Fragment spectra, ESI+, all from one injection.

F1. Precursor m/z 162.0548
(162.0551, 758) = C9H8NO2+ precursor
(144.0446, 126) = C9H6NO+ loss of H2O
(134.0602, 30) = C8H8NO+ loss of CO
(119.0689, 21)
(118.0655, 1000) = C8H8N+ loss of CO2
(118.0335, 12)
(116.0499, 51) = C8H6N+ loss of CH2O2
(91.0548, 40) = C7H7+ loss of C2HNO2
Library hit: Indole-3-carboxylic acid; C9H7NO2; [M+H]+; O=C(O)c1c[nH]c2ccccc12. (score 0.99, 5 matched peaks). Eluted at 666 s.

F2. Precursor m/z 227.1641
(209.1538, 473) = C13H21O2+ loss of H2O
(209.1178, 209)
(191.1432, 255) = C13H19O+ loss of 2 H2O
(191.1069, 325)
(181.1225, 209) = C11H17O2+ loss of C2H6O
(169.0861, 1000) = C9H13O3+ loss of C4H10
(167.1068, 307) = C10H15O2+ loss of C3H8O
(167.0705, 176)
(163.1118, 440) = C11H15O+ loss of C2H8O2
(149.0963, 345) = C10H13O+ loss of C3H10O2
(137.0962, 238) = C9H13O+ loss of C4H10O2
(135.1170, 178) = C10H15+ loss of C3H8O3
(123.0807, 316) = C8H11O+
(121.1015, 448) = C9H13+
(107.0859, 390) = C8H11+
(99.0809, 220) = C6H11O+
(97.0653, 186) = C6H9O+
(85.0654, 238) = C5H9O+
Ion C13H23O3+, likely [M+H]+ of C13H22O3; structure open. Eluted at 667 s.

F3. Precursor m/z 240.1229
(240.1230, 974) = C12H18NO4+ precursor
(223.0602, 115)
(194.1178, 1000) = C11H16NO2+ loss of CH2O2
(126.0552, 111) = C6H8NO2+
(123.1172, 57) = C9H15+
(123.0808, 45) = C8H11O+
(121.1014, 31)
(119.0859, 33)
(111.0444, 33)
(109.1016, 32)
(107.0860, 31)
(95.0861, 62) = C7H11+
(87.0447, 43) = C4H7O2+
(86.0970, 306) = C5H12N+
(84.0814, 214) = C5H10N+
(81.0706, 43) = C6H9+
(69.0707, 63) = C5H9+
(67.0551, 38)
Ion C12H18NO4+, likely [M+H]+ of C12H17NO4; structure open. Likely class: Carboxylic acids and derivatives. Eluted at 668 s.

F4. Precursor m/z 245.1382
(227.1277, 92) = C12H19O4+ loss of H2O
(209.1175, 90) = C12H17O3+ loss of 2 H2O
(191.1069, 139) = C12H15O2+ loss of 3 H2O
(181.1225, 197) = C11H17O2+ loss of CH2O2 + H2O
(169.0860, 1000) = C9H13O3+ loss of C3H8O2
(167.1069, 210) = C10H15O2+ loss of C2H6O3
(163.1119, 321) = C11H15O+ loss of CH6O4
(151.0756, 60) = C9H11O2+ loss of C3H10O3
(149.0963, 56) = C10H13O+ loss of C2H8O4
(145.1013, 70) = C11H13+
(135.1171, 71) = C10H15+
(121.1015, 117) = C9H13+
(113.0601, 60) = C6H9O2+
(107.0859, 282) = C8H11+
(105.0703, 68) = C8H9+
(99.0446, 62) = C5H7O2+
(97.0653, 66) = C6H9O+
(95.0861, 51) = C7H11+
Ion C12H21O5+, likely [M+H]+ of C12H20O5; structure open. Eluted at 668 s.

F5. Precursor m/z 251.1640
(233.1539, 246) = C15H21O2+ loss of H2O
(233.1178, 533)
(205.1226, 1000) = C13H17O2+ loss of C2H6O
(187.1483, 261) = C14H19+ loss of CH2O2 + H2O
(159.1169, 186) = C12H15+ loss of C3H8O3
(147.1170, 200) = C11H15+
(145.1013, 241) = C11H13+
(133.1014, 168) = C10H13+
(131.0858, 246) = C10H11+
(121.1015, 205) = C9H13+
(119.0858, 243) = C9H11+
(107.0860, 220) = C8H11+
(105.0703, 232) = C8H9+
(95.0861, 277) = C7H11+
(95.0497, 293) = C6H7O+
(93.0704, 253) = C7H9+
(81.0705, 347) = C6H9+
(81.0342, 295) = C5H5O+
Ion C15H23O3+, likely [M+H]+ of C15H22O3; structure open. Eluted at 668 s.

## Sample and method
Source: Mus musculus
Mass spectrometer: Q-Exactive
Study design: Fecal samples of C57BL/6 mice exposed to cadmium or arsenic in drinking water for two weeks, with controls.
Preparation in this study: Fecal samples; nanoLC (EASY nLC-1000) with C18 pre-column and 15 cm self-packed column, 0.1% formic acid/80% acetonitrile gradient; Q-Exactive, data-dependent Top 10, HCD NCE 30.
Sample metadata: method: nanoLC Q-Exactive positive DDA; material: feces; time: 2 weeks exposure; medium: drinking water; strain: C57BL/6
Data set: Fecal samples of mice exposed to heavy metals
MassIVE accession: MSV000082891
